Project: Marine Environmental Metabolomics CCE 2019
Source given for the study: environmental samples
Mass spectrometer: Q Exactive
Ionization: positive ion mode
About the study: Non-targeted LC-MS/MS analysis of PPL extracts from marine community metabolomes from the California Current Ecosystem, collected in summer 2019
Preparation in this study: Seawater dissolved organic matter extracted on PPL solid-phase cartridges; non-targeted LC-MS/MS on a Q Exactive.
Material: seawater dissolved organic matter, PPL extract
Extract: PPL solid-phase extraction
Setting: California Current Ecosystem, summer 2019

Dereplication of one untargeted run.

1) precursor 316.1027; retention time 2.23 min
87.0447 (12, C4H7O2+), 136.0396 (11, C7H6NO2+ loss of C6H12O6), 179.0340 (100, C9H7O4+ loss of C4H11NO4), 196.0603 (17, C9H10NO4+ loss of C4H8O4), 235.0964 (16), 239.0540 (19), 253.1082 (12), 263.0917 (15), 281.1031 (28), 299.1140 (22)
Interpretation: Composition C13H18NO8+; not identified further. Confidence 0.91.

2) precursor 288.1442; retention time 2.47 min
88.0763 (100, C4H10NO+), 95.0496 (8, C6H7O+ loss of C7H15NO5), 102.0919 (16, C5H12NO+ loss of C8H10O5), 139.0393 (8, C7H7O3+ loss of C6H15NO3), 151.0392 (24, C8H7O3+ loss of C5H15NO3), 183.0652 (33, C9H11O4+ loss of C4H11NO2), 196.0969 (9, C10H14NO3+ loss of C3H8O3), 220.0964 (16), 238.1074 (17, C12H16NO4+ loss of CH6O2), 270.1332 (61)
Interpretation: Composition C13H22NO6+; not identified further. Confidence 0.99.

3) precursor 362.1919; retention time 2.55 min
253.1193 (15, C12H17N2O4+ loss of C3H11NO3), 263.0915 (7), 281.1017 (10), 295.1291 (9, C14H19N2O5+ loss of CH9NO2), 303.1555 (38, C13H23N2O6+ loss of C2H5NO), 309.0969 (12), 327.1069 (12), 330.1718 (7), 345.1663 (52, C15H25N2O7+ loss of NH3), 362.1947 (100, C15H28N3O7+ precursor)
Interpretation: Ion formula probably C15H28N3O7+. Confidence 0.66.

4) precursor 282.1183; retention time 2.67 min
127.0392 (44, C6H7O3+ loss of C4H13NO5), 137.0234 (7, C7H5O3+ loss of C3H15NO5), 169.0495 (29, C8H9O4+ loss of C2H11NO4), 197.0445 (100, C9H9O5+ loss of CH11NO3), 208.1328 (9), 218.0816 (5), 222.1486 (6), 264.0862 (10), 264.1247 (9), 265.1192 (9)
Interpretation: Likely formula C10H16O8 ([M+NH4]+, ion C10H20NO8+). Confidence 0.90.
Possible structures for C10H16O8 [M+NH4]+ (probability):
  10% COC1OC2COC(C)(C(=O)O)OC2C(O)C1O
  90% none of these

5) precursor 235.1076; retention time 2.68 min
130.0653 (22, C9H8N+ loss of C3H7NO3), 132.0445 (10, C8H6NO+ loss of C4H9NO2), 141.0547 (4, C7H9O3+ loss of C5H6N2), 157.0761 (12, C10H9N2+ loss of C2H6O3), 158.0601 (41, C10H8NO+ loss of C2H7NO2), 175.0867 (100, C10H11N2O+ loss of C2H4O2), 186.0549 (4, C11H8NO2+ loss of CH7NO), 217.0979 (14, C12H13N2O2+ loss of H2O), 218.0814 (9, C12H12NO3+ loss of NH3), 235.1080 (43, C12H15N2O3+ precursor)
Interpretation: Composition C12H15N2O3+; not identified further. Confidence 1.00.

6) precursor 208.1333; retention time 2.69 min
121.0650 (11, C8H9O+ loss of C4H9NO), 149.0598 (92, C9H9O2+ loss of C3H9N), 190.0858 (3), 190.1224 (5, C12H16NO+ loss of H2O), 208.1333 (100, C12H18NO2+ precursor)
Interpretation: Composition C12H18NO2+; not identified further. Confidence 0.98.

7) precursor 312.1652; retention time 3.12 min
93.0340 (27, C6H5O+), 111.0444 (27, C6H7O2+), 121.0286 (26, C7H5O2+ loss of C5H21NO6), 139.0390 (62, C7H7O3+ loss of C5H19NO5), 153.0547 (44, C8H9O3+ loss of C4H17NO5), 171.0652 (46, C8H11O4+ loss of C4H15NO4), 181.0496 (38, C9H9O4+ loss of C3H17NO4), 213.0757 (100, C10H13O5+ loss of C2H13NO3), 231.0860 (60, C10H15O6+ loss of C2H11NO2), 245.1019 (46, C11H17O6+ loss of CH9NO2)
Interpretation: Likely formula C12H22O8 ([M+NH4]+, ion C12H26NO8+). Confidence 0.92.

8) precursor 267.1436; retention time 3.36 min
89.0603 (19, C4H9O2+ loss of C7H14O5), 117.0550 (100, C5H9O3+ loss of C6H14O4), 133.0862 (12, C6H13O3+ loss of C5H10O4), 140.0425 (6), 204.1021 (5), 207.1140 (7), 222.1125 (11), 235.1074 (10), 249.1244 (13), 250.1074 (12)
Interpretation: Likely formula C11H22O7 ([M+H]+, ion C11H23O7+). Confidence 0.98.

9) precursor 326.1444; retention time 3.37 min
75.0448 (37, C3H7O2+), 139.0391 (35, C7H7O3+ loss of C5H17NO6), 155.0340 (64, C7H7O4+ loss of C5H17NO5), 167.0340 (52, C8H7O4+ loss of C4H17NO5), 185.0446 (47), 195.0289 (25, C9H7O5+ loss of C3H17NO4), 199.0601 (42, C9H11O5+ loss of C3H13NO4), 227.0550 (27, C10H11O6+ loss of C2H13NO3), 245.0654 (100, C10H13O7+ loss of C2H11NO2), 259.0813 (63, C11H15O7+ loss of CH9NO2)
Interpretation: Likely formula C12H20O9 ([M+NH4]+, ion C12H24NO9+). Confidence 0.97.

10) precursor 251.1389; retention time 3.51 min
120.0810 (100, C8H10N+ loss of C5H9NO3), 121.0763 (7, C7H9N2+ loss of C6H10O3), 177.0900 (7), 191.0832 (7), 191.1205 (7), 206.1173 (8, C12H16NO2+ loss of CH3NO), 219.1145 (9), 233.1310 (13), 234.1127 (12, C13H16NO3+ loss of NH3), 251.1397 (96, C13H19N2O3+ precursor)
Interpretation: Likely formula C13H18N2O3 ([M+H]+, ion C13H19N2O3+). Likely class: Carboxylic acids and derivatives. Confidence 0.91.
Possible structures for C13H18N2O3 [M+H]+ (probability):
  13% COC(=O)C(C)NC(=O)C(N)Cc1ccccc1
  87% none of these

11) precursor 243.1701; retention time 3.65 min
84.0450 (18, C4H6NO+ loss of C8H17NO2), 86.0970 (27, C5H12N+ loss of C7H11NO3), 130.0864 (100, C6H12NO2+ loss of C6H11NO), 132.1020 (15, C6H14NO2+ loss of C6H9NO), 138.0915 (2), 155.1179 (2), 183.1129 (31, C9H15N2O2+ loss of C3H8O), 197.1286 (2), 243.1705 (12, C12H23N2O3+ precursor)
Interpretation: Likely formula C12H22N2O3 ([M+H]+, ion C12H23N2O3+). Likely class: Carboxylic acids and derivatives. Confidence 0.75.

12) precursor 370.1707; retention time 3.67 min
139.0391 (20, C7H7O3+), 145.0496 (43, C6H9O4+), 169.0496 (100, C8H9O4+), 171.0653 (16, C8H11O4+ loss of C6H17NO6), 179.0339 (26, C9H7O4+ loss of C5H21NO6), 239.0547 (18, C11H11O6+ loss of C3H17NO4), 253.0703 (30), 303.1078 (20, C13H19O8+ loss of CH9NO2), 335.1131 (17), 353.1249 (14)
Interpretation: Likely formula C14H24O10 ([M+NH4]+, ion C14H28NO10+). Confidence 0.90.

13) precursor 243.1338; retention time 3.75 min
84.0450 (47, C4H6NO+ loss of C7H13NO3), 86.0970 (15, C5H12N+ loss of C6H7NO4), 130.0864 (69, C6H12NO2+ loss of C5H7NO2), 132.1020 (41, C6H14NO2+ loss of C5H5NO2), 138.0913 (10, C8H12NO+ loss of C3H7NO3), 155.1178 (8, C8H15N2O+ loss of C3H4O3), 183.1128 (100, C9H15N2O2+ loss of C2H4O2), 211.1078 (5, C10H15N2O3+ loss of CH4O), 243.1343 (5, C11H19N2O4+ precursor)
Interpretation: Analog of Pyroglutamylvaline (CC(C)C(NC(=O)C1CCC(=O)N1)C(=O)O); mass difference +14.0157, +CH2. 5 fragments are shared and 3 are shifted. Ion C11H19N2O4+, neutral C11H18N2O4. Suggests one more CH2 (methylated form or homolog). Treat the relationship as a lead only.

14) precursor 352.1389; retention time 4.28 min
274.1092 (26, C15H16NO4+ loss of C2H6O3), 292.1191 (36, C15H18NO5+ loss of C2H4O2), 303.1339 (24), 306.1347 (27, C16H20NO5+ loss of CH2O2), 317.1407 (32), 320.1142 (49, C16H18NO6+ loss of CH4O), 334.1302 (54, C17H20NO6+ loss of H2O), 334.1661 (33), 335.1544 (46), 352.1402 (100, C17H22NO7+ precursor)
Interpretation: Composition C17H22NO7+; not identified further. Confidence 0.98.

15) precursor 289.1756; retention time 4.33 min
84.0450 (43, C4H6NO+), 86.0970 (100, C5H12N+), 98.0605 (45, C5H8NO+ loss of C8H17NO4), 116.0710 (15, C5H10NO2+ loss of C8H15NO3), 146.1176 (92, C7H16NO2+ loss of C6H9NO3), 175.0868 (48, C10H11N2O+ loss of C3H14O4), 197.1289 (31, C10H17N2O2+ loss of C3H8O3), 211.1441 (57, C11H19N2O2+ loss of C2H6O3), 257.1284 (38), 271.1653 (73, C13H23N2O4+ loss of H2O)
Interpretation: Likely formula C13H24N2O5 ([M+H]+, ion C13H25N2O5+). Likely class: Carboxylic acids and derivatives. Confidence 0.97.

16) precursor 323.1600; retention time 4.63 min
84.0450 (19, C4H6NO+), 98.0605 (10, C5H8NO+), 120.0810 (100, C8H10N+), 121.0650 (7, C8H9O+), 180.1020 (61, C10H14NO2+ loss of C6H9NO3), 245.1303 (7), 291.1332 (7), 305.1494 (13, C16H21N2O4+ loss of H2O), 306.1335 (9, C16H20NO5+ loss of NH3), 323.1590 (14, C16H23N2O5+ precursor)
Interpretation: Composition C16H23N2O5+; not identified further. Likely class: Carboxylic acids and derivatives. Confidence 1.00.

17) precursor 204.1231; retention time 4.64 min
81.0705 (6, C6H9+ loss of C3H9NO4), 109.0651 (18, C7H9O+ loss of C2H9NO3), 127.0755 (2), 137.0597 (100, C8H9O2+ loss of CH9NO2), 155.0702 (7, C8H11O3+ loss of CH7NO), 169.0859 (11, C9H13O3+ loss of H2O + NH3), 173.0808 (9, C8H13O4+ loss of CH5N), 187.0965 (18, C9H15O4+ loss of NH3)
Interpretation: Composition C9H18NO4+; not identified further. Confidence 1.00.

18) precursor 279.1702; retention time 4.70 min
103.0545 (2), 120.0810 (100, C8H10N+ loss of C7H13NO3), 121.0649 (3), 132.1020 (12, C6H14NO2+ loss of C9H9NO), 163.0753 (3), 180.1019 (79, C10H14NO2+ loss of C5H9NO), 219.1499 (4), 233.1154 (2), 279.1701 (11, C15H23N2O3+ precursor)
Interpretation: Likely formula C15H22N2O3 ([M+H]+, ion C15H23N2O3+). Likely class: Carboxylic acids and derivatives. Confidence 0.96.
Possible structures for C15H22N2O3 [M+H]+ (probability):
  19% COC(=O)C(Cc1ccccc1)NC(=O)C(N)C(C)C
  81% none of these

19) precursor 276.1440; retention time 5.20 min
107.0494 (15, C7H7O+ loss of C5H15NO5), 153.0546 (7), 167.0702 (100, C9H11O3+ loss of C3H11NO3), 227.0913 (20, C11H15O5+ loss of CH7NO), 241.1069 (13, C12H17O5+ loss of H2O + NH3)
Interpretation: Likely formula C12H18O6 ([M+NH4]+, ion C12H22NO6+). Confidence 0.99.

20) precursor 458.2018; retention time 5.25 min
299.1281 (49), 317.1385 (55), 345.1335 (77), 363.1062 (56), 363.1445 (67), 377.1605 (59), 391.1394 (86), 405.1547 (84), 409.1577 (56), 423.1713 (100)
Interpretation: Unknown.
